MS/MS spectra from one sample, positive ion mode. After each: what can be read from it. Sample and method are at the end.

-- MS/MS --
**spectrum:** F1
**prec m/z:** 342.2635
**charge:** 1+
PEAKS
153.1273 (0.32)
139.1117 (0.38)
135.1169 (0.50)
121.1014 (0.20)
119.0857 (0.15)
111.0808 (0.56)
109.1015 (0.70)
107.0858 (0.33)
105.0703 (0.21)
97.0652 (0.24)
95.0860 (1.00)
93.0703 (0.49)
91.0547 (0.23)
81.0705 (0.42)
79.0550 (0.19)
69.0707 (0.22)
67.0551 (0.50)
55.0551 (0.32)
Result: Level 3: related to the [M+NH4]+ ion of 14-hydroxy-14-(hydroxymethyl)-5,9-dimethyltetracyclo[11.2.1.0,.0,]hexadecane-5-carboxylic acid, CC1(C(=O)O)CCCC2(C)C3CCC4CC3(CCC12)CC4(O)CO, with -C (-12.0000 Da). 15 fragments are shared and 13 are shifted. So [M+NH4]+ of C19H32O4. The link is tentative. Observed at 708 s.
Fragment ions: 55.0551: C4H7+; 67.0551: C5H7+; 69.0707: C5H9+; 79.0550: C6H7+; 81.0705: C6H9+; 91.0547: C7H7+; 93.0703: C7H9+; 95.0860: C7H11+; 97.0652: C6H9O+; 105.0703: C8H9+; 107.0858: C8H11+; 109.1015: C8H13+; 111.0808: C7H11O+; 119.0857: C9H11+; 121.1014: C9H13+; 135.1169: C10H15+

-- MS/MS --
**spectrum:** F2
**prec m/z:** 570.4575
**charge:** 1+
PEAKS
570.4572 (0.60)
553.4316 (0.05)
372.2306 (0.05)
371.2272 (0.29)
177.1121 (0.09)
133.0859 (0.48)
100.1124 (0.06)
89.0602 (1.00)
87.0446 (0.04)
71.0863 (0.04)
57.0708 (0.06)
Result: C29H64NO9+; most likely C29H60O9 as [M+NH4]+. No structure assigned. Likely class: Organooxygen compounds. Observed at 759 s.
Possible structures for C29H60O9 [M+NH4]+ (probability): CCCCCCCCCCCC(C)OCCOCCOCCOCCOCCOCCOCCOCCO: 0.26; CCCCCCCCCCCCCOCCOCCOCCOCCOCCOCCOCCOCCO: 0.14; CCCCCCCCCCC(CC)OCCOCCOCCOCCOCCOCCOCCOCCO (in silico): 0.04; CCCCCCC(CCCCCC)OCCOCCOCCOCCOCCOCCOCCOCCO (in silico): 0.03; other: 0.53
Fragment ions: 57.0708: C4H9+; 71.0863: C5H11+; 87.0446: C4H7O2+; 89.0602: C4H9O2+; 133.0859: C6H13O3+; 177.1121: C8H17O4+; 553.4316: C29H61O9+ loss of NH3; 570.4572: precursor

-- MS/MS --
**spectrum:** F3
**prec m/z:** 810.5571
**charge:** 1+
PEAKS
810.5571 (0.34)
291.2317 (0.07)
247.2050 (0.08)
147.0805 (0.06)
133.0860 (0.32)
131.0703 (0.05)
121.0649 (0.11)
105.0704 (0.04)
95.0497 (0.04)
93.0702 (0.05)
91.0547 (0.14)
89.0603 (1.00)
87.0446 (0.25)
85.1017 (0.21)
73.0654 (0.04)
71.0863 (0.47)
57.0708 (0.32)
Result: C41H80NO14+; most likely C41H76O14 as [M+NH4]+. No structure assigned. Observed at 733 s.
Possible structures for C41H76O14 [M+NH4]+ (probability): CCCCCCCCCc1ccc(OCCOCCOCCOCCOCCOCCOCCOCCOCCOCCOCCOCCOCCO)cc1: 0.46; CCCCCCC(C)(C)c1ccc(OCCOCCOCCOCCOCCOCCOCCOCCOCCOCCOCCOCCOCCO)cc1: 0.07; CCC(C)CCC(CC)c1ccc(OCCOCCOCCOCCOCCOCCOCCOCCOCCOCCOCCOCCOCCO)cc1: 0.05; CCCCCC(C)(CC)c1ccc(OCCOCCOCCOCCOCCOCCOCCOCCOCCOCCOCCOCCOCCO)cc1: 0.04; other: 0.38
Fragment ions: 57.0708: C4H9+; 71.0863: C5H11+; 73.0654: C4H9O+; 85.1017: C6H13+; 87.0446: C4H7O2+; 89.0603: C4H9O2+; 91.0547: C7H7+; 93.0702: C7H9+; 95.0497: C6H7O+; 105.0704: C8H9+; 121.0649: C8H9O+; 131.0703: C6H11O3+; 133.0860: C6H13O3+; 147.0805: C10H11O+; 291.2317: C19H31O2+; 810.5571: precursor

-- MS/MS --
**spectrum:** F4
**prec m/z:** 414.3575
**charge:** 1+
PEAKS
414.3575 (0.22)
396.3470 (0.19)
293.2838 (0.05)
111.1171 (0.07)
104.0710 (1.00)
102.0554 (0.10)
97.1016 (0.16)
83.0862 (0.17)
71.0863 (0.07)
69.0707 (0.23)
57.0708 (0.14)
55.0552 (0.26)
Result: The ion is C24H48NO4+. Likely class: Carboxylic acids and derivatives. Observed at 770 s.
Fragment ions: 55.0552: C4H7+; 57.0708: C4H9+; 69.0707: C5H9+; 71.0863: C5H11+; 83.0862: C6H11+; 97.1016: C7H13+; 102.0554: C4H8NO2+; 104.0710: C4H10NO2+; 111.1171: C8H15+; 293.2838: C20H37O+; 396.3470: C24H46NO3+ loss of H2O; 414.3575: precursor

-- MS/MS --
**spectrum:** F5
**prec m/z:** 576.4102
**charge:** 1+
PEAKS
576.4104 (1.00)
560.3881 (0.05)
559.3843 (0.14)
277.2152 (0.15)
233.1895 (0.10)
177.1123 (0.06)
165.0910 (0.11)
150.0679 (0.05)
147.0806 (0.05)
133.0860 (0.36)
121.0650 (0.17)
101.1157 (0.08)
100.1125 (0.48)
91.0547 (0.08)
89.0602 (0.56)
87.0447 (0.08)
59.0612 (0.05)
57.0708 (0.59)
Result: The ion is C30H58NO9+. Observed at 755 s.
Fragment ions: 57.0708: C4H9+; 87.0447: C4H7O2+; 89.0602: C4H9O2+; 91.0547: C7H7+; 121.0650: C8H9O+; 133.0860: C6H13O3+; 147.0806: C10H11O+; 165.0910: C10H13O2+; 177.1123: C8H17O4+; 559.3843: C30H55O9+ loss of NH3; 576.4104: precursor

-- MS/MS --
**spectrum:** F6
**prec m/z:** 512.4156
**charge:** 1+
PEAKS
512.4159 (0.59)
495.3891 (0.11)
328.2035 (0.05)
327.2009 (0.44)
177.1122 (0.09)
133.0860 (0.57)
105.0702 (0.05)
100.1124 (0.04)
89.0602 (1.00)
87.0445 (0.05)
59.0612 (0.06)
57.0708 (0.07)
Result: C26H58NO8+; most likely C26H54O8 as [M+NH4]+. No structure assigned. Observed at 744 s.
Possible structures for C26H54O8 [M+NH4]+ (probability): Dodecylheptaglycol, CCCCCCCCCCCCOCCOCCOCCOCCOCCOCCOCCO: 0.30; CCCCCCCCCCC(C)OCCOCCOCCOCCOCCOCCOCCO (in silico): 0.05; other: 0.65
Fragment ions: 57.0708: C4H9+; 87.0445: C4H7O2+; 89.0602: C4H9O2+; 105.0702: C8H9+; 133.0860: C6H13O3+; 177.1122: C8H17O4+; 495.3891: C26H55O8+ loss of NH3; 512.4159: precursor

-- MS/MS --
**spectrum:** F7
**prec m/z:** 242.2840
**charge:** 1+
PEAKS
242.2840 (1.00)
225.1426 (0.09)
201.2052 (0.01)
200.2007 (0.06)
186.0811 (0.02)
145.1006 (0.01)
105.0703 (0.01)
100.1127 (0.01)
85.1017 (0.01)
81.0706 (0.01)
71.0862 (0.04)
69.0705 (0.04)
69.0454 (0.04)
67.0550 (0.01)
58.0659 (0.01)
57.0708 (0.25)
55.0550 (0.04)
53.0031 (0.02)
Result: The ion is C16H36N+. Observed at 708 s.
Fragment ions: 55.0550: C4H7+; 57.0708: C4H9+; 69.0705: C5H9+; 71.0862: C5H11+; 85.1017: C6H13+; 242.2840: precursor

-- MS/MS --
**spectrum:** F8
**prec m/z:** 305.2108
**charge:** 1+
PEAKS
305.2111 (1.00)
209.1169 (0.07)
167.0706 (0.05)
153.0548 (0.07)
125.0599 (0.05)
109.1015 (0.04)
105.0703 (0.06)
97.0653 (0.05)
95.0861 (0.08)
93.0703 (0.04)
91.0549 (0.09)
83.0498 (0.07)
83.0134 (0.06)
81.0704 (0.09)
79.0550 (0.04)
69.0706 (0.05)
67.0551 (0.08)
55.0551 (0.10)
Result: C19H29O3+; most likely C19H28O3 as [M+H]+. No structure assigned. Observed at 737 s.
Fragment ions: 55.0551: C4H7+; 67.0551: C5H7+; 69.0706: C5H9+; 79.0550: C6H7+; 81.0704: C6H9+; 83.0134: C4H3O2+; 83.0498: C5H7O+; 91.0549: C7H7+; 93.0703: C7H9+; 95.0861: C7H11+; 97.0653: C6H9O+; 105.0703: C8H9+; 109.1015: C8H13+; 125.0599: C7H9O2+; 153.0548: C8H9O3+; 167.0706: C9H11O3+; 209.1169: C12H17O3+ loss of C7H12; 305.2111: precursor

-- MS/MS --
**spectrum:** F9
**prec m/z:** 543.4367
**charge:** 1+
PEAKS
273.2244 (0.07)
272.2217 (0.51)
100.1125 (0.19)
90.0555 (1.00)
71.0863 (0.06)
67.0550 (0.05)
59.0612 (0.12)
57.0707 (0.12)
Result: The ion is C30H59N2O6+. Observed at 716 s.
Fragment ions: 57.0707: C4H9+; 59.0612: C2H7N2+; 67.0550: C5H7+; 71.0863: C5H11+; 90.0555: C3H8NO2+; 100.1125: C6H14N+; 272.2217: C15H30NO3+

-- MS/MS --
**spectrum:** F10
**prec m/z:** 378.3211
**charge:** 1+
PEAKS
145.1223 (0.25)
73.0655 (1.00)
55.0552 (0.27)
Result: The ion is C20H44NO5+. Observed at 731 s.
Possible structures (probability): 1,6,11,16,21-pentaoxacyclopentacosane, C1CCOCCCCOCCCCOCCCCOCCCCOC1 as [M+NH4]+: 0.49; 4-[4-[4-[4-(4-aminobutoxy)butoxy]butoxy]butoxy]butan-1-ol, NCCCCOCCCCOCCCCOCCCCOCCCCO as [M+H]+: 0.06; other: 0.45
Fragment ions: 55.0552: C4H7+; 73.0655: C4H9O+; 145.1223: C8H17O2+

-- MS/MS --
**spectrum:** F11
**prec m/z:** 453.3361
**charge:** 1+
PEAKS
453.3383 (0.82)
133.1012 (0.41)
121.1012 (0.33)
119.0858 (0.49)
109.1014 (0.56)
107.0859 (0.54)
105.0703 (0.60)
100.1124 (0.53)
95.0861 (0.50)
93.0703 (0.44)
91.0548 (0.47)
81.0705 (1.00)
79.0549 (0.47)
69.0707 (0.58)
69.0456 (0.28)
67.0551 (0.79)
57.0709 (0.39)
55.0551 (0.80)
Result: The ion is C30H45O3+. Observed at 705 s.
Fragment ions: 55.0551: C4H7+; 57.0709: C4H9+; 67.0551: C5H7+; 69.0707: C5H9+; 79.0549: C6H7+; 81.0705: C6H9+; 91.0548: C7H7+; 93.0703: C7H9+; 95.0861: C7H11+; 105.0703: C8H9+; 107.0859: C8H11+; 109.1014: C8H13+; 119.0858: C9H11+; 121.1012: C9H13+; 133.1012: C10H13+; 453.3383: precursor

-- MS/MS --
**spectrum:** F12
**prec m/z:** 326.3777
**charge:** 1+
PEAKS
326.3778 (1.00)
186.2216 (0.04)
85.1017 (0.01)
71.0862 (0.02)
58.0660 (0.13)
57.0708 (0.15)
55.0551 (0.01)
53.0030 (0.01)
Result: [M]+ of C22H48N: Didecyl-dimethylammonium, CCCCCCCCCC[N+](C)(C)CCCCCCCCCC, or an isomer much like it. Likely class: Organonitrogen compounds. Observed at 741 s.
Possible structures for C22H48N [M]+ (probability): Didecyl-dimethylammonium, CCCCCCCCCC[N+](C)(C)CCCCCCCCCC: 0.96; other: 0.04
Fragment ions: 55.0551: C4H7+; 57.0708: C4H9+; 58.0660: C3H8N+; 71.0862: C5H11+; 85.1017: C6H13+; 186.2216: C12H28N+; 326.3778: precursor

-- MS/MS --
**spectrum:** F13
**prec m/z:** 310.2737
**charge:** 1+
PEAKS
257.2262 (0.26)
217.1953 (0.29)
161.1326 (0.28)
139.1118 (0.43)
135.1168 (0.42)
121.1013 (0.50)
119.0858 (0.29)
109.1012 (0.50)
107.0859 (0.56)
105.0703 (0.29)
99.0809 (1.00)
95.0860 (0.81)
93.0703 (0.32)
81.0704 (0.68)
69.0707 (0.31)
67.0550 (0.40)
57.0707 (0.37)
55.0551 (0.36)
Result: C19H36NO2+; most likely C19H32O2 as [M+NH4]+. No structure assigned. Observed at 724 s.
Fragment ions: 55.0551: C4H7+; 57.0707: C4H9+; 67.0550: C5H7+; 69.0707: C5H9+; 81.0704: C6H9+; 93.0703: C7H9+; 95.0860: C7H11+; 99.0809: C6H11O+; 105.0703: C8H9+; 107.0859: C8H11+; 109.1012: C8H13+; 119.0858: C9H11+; 121.1013: C9H13+; 135.1168: C10H15+; 139.1118: C9H15O+; 161.1326: C12H17+; 217.1953: C16H25+ loss of C3H11NO2; 257.2262: C19H29+ loss of 2 H2O + NH3

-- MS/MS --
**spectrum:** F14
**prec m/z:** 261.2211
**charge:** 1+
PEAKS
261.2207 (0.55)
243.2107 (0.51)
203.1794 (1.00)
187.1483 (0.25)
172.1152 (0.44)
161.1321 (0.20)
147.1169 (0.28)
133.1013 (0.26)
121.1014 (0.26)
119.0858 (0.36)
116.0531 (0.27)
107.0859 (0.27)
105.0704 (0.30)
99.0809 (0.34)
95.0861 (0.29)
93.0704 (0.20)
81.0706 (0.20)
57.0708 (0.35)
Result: The ion is C18H29O+. Observed at 717 s.
Fragment ions: 57.0708: C4H9+; 81.0706: C6H9+; 93.0704: C7H9+; 95.0861: C7H11+; 99.0809: C6H11O+; 105.0704: C8H9+; 107.0859: C8H11+; 119.0858: C9H11+; 121.1014: C9H13+; 133.1013: C10H13+; 147.1169: C11H15+; 161.1321: C12H17+; 187.1483: C14H19+ loss of C4H10O; 203.1794: C15H23+ loss of C3H6O; 243.2107: C18H27+ loss of H2O; 261.2207: precursor

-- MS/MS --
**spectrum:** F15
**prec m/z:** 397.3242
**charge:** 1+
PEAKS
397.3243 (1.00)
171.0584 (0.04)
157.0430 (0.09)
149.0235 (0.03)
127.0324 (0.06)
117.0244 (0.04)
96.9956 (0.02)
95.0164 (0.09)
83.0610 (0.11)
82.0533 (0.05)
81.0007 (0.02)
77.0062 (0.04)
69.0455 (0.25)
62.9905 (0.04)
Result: No confident match or formula. Observed at 764 s.

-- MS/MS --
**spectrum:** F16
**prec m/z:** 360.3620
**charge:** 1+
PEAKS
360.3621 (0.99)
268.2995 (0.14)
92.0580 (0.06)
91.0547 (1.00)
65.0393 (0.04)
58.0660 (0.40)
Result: [M]+ of C25H46N: Cetalkonium, CCCCCCCCCCCCCCCC[N+](C)(C)Cc1ccccc1, or an isomer much like it. Observed at 766 s.
Possible structures for C25H46N [M]+ (probability): Cetalkonium, CCCCCCCCCCCCCCCC[N+](C)(C)Cc1ccccc1: 0.96; other: 0.04
Fragment ions: 58.0660: C3H8N+; 65.0393: C5H5+; 91.0547: C7H7+; 360.3621: precursor

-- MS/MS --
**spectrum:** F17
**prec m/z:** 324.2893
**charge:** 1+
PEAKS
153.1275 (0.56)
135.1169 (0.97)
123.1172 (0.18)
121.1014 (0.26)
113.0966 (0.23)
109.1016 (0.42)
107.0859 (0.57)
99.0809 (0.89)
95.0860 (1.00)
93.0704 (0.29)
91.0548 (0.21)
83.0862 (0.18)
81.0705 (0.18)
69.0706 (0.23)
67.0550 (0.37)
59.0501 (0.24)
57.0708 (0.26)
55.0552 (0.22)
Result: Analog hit: rosiptor | C=C1CCC2C(CN)C(C3(C)CCC(O)CC3CO)CCC12C | [M+H]+ | delta +2.0157 | +H2. 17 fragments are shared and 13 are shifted. Ion C20H38NO2+, neutral C20H37NO2. The formula is firmer than the structure. Observed at 732 s.
Fragment ions: 55.0552: C4H7+; 57.0708: C4H9+; 59.0501: C3H7O+; 67.0550: C5H7+; 69.0706: C5H9+; 81.0705: C6H9+; 83.0862: C6H11+; 91.0548: C7H7+; 93.0704: C7H9+; 95.0860: C7H11+; 99.0809: C6H11O+; 107.0859: C8H11+; 109.1016: C8H13+; 121.1014: C9H13+; 123.1172: C9H15+; 135.1169: C10H15+

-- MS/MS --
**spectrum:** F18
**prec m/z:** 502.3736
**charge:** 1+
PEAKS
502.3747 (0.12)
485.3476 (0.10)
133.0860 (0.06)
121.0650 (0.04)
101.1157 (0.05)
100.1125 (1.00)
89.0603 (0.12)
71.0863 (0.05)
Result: Level 4: C27H52NO7+. Observed at 736 s.
Fragment ions: 71.0863: C5H11+; 121.0650: C8H9O+; 485.3476: C27H49O7+ loss of NH3; 502.3747: precursor

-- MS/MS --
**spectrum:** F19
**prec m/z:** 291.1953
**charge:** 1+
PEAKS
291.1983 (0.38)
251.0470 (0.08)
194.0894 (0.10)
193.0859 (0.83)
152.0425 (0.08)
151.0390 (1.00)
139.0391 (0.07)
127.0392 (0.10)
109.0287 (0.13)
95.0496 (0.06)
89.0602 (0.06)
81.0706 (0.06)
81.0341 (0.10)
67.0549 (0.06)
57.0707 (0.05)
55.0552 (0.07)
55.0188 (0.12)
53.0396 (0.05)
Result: The ion is C18H27O3+. Observed at 715 s.
Fragment ions: 53.0396: C4H5+; 55.0188: C3H3O+; 55.0552: C4H7+; 57.0707: C4H9+; 67.0549: C5H7+; 81.0341: C5H5O+; 81.0706: C6H9+; 95.0496: C6H7O+; 109.0287: C6H5O2+; 127.0392: C6H7O3+; 139.0391: C7H7O3+; 151.0390: C8H7O3+; 193.0859: C11H13O3+ loss of C7H14; 291.1983: precursor

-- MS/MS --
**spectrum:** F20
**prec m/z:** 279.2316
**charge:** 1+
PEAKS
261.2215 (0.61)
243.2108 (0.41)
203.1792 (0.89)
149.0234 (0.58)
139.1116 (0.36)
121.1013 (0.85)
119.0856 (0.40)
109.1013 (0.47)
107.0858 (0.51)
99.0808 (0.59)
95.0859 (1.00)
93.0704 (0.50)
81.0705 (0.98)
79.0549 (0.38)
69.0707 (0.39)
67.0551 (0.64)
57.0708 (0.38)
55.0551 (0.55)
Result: The ion is C18H31O2+. Observed at 717 s.
Fragment ions: 55.0551: C4H7+; 57.0708: C4H9+; 67.0551: C5H7+; 69.0707: C5H9+; 79.0549: C6H7+; 81.0705: C6H9+; 93.0704: C7H9+; 95.0859: C7H11+; 99.0808: C6H11O+; 107.0858: C8H11+; 109.1013: C8H13+; 119.0856: C9H11+; 121.1013: C9H13+; 139.1116: C9H15O+; 203.1792: C15H23+ loss of C3H8O2; 243.2108: C18H27+ loss of 2 H2O; 261.2215: C18H29O+ loss of H2O

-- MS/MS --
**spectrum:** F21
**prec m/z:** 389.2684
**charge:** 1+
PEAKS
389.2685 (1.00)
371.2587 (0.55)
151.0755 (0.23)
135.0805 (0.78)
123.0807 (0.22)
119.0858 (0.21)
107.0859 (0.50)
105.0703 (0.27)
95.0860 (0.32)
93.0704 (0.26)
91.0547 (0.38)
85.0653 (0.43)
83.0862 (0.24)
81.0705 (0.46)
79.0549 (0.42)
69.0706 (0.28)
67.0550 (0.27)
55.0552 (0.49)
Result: The ion is C24H37O4+. Observed at 705 s.
Fragment ions: 55.0552: C4H7+; 67.0550: C5H7+; 69.0706: C5H9+; 79.0549: C6H7+; 81.0705: C6H9+; 83.0862: C6H11+; 85.0653: C5H9O+; 91.0547: C7H7+; 93.0704: C7H9+; 95.0860: C7H11+; 105.0703: C8H9+; 107.0859: C8H11+; 119.0858: C9H11+; 123.0807: C8H11O+; 135.0805: C9H11O+; 151.0755: C9H11O2+; 371.2587: C24H35O3+ loss of H2O; 389.2685: precursor

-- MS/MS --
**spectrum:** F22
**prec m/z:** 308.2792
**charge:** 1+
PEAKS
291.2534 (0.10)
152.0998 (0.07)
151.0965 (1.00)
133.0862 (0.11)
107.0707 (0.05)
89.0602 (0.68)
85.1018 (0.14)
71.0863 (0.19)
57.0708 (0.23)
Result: C16H38NO4+; most likely C16H34O4 as [M+NH4]+. No structure assigned. Observed at 719 s.
Possible structures for C16H34O4 [M+NH4]+ (probability): 2-[2-(2-decoxyethoxy)ethoxy]ethanol, CCCCCCCCCCOCCOCCOCCO: 0.49; 2-[2-[2-(8-methylnonoxy)ethoxy]ethoxy]ethanol, CC(C)CCCCCCCOCCOCCOCCO: 0.14; 2-[2-[2-(3-methylnonoxy)ethoxy]ethoxy]ethanol, CCCCCCC(C)CCOCCOCCOCCO: 0.06; 2-[2-[2-(7-methylnonoxy)ethoxy]ethoxy]ethanol, CCC(C)CCCCCCOCCOCCOCCO: 0.04; other: 0.27
Fragment ions: 57.0708: C4H9+; 71.0863: C5H11+; 85.1018: C6H13+; 107.0707: C4H11O3+; 151.0965: C6H15O4+; 291.2534: C16H35O4+ loss of NH3

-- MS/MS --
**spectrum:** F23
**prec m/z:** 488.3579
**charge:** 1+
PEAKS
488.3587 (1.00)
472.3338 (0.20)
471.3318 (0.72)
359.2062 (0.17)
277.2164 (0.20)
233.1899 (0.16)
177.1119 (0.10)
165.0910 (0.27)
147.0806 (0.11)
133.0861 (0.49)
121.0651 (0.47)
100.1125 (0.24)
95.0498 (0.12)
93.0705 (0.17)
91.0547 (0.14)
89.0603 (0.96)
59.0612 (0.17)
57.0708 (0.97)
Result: The ion is C26H50NO7+. Likely class: Benzene and substituted derivatives. Observed at 732 s.
Fragment ions: 57.0708: C4H9+; 91.0547: C7H7+; 93.0705: C7H9+; 95.0498: C6H7O+; 121.0651: C8H9O+; 147.0806: C10H11O+; 165.0910: C10H13O2+; 233.1899: C16H25O+; 471.3318: C26H47O7+ loss of NH3; 488.3587: precursor

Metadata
Organism listed for the study: Water
This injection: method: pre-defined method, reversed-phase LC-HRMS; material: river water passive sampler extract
